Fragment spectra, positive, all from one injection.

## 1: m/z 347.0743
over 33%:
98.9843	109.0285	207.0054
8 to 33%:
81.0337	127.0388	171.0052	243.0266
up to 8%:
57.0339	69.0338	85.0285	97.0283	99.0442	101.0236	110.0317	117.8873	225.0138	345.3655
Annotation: Likely formula C10H19O11P ([M+H]+, ion C10H20O11P+). Likely class: Organooxygen compounds. (p = 0.91). It comes off at 0.2 min.

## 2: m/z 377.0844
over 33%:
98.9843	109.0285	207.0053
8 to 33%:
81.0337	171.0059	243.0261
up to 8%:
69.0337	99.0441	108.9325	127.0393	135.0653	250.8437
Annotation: Likely formula C11H21O12P ([M+H]+, ion C11H22O12P+). Likely class: Organooxygen compounds. (p = 0.92). It comes off at 0.2 min.

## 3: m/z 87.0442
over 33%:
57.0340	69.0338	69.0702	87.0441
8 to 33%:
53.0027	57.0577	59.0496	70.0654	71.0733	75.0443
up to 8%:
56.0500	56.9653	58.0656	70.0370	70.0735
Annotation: Likely formula C4H6O2 ([M+H]+, ion C4H7O2+). (p = 0.94). It comes off at 0.4 min.
Chance of each structure for C4H6O2 [M+H]+: 0.05 1,4-Butynediol, OCC#CCO; 0.03 O=C1CCOC1; 0.03 CC(=O)C(C)=O; 0.89 other

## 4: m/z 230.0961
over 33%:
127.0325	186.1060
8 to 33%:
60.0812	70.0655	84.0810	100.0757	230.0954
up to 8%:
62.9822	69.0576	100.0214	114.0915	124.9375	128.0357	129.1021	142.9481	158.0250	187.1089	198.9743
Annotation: [M+H]+ of C9H15N3O2S. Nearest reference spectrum Ergothioneine, C[N+](C)(C)C(Cc1c[nH]c(=S)[nH]1)C(=O)[O-]; the fit is partial, so an isomer is as likely. It comes off at 0.4 min.

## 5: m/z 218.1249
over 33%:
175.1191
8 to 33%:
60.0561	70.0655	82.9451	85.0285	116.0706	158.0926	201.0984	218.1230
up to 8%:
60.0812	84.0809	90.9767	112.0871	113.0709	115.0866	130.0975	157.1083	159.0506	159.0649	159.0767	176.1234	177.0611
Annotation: Likely formula C7H15N5O3 ([M+H]+, ion C7H16N5O3+). Likely class: Carboxylic acids and derivatives. (p = 0.97). It comes off at 0.4 min.
Chance of each structure for C7H15N5O3 [M+H]+: 0.49 NC(=O)NC(CCCN=C(N)N)C(=O)O; 0.51 other

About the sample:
Species: Escherichia coli
Acquired on: Q Exactive
Preparation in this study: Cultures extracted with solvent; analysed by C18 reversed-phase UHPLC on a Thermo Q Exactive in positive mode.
Method: C18 RP-UHPLC positive, Q Exactive
Dataset: cheese cultures - Jan 2018
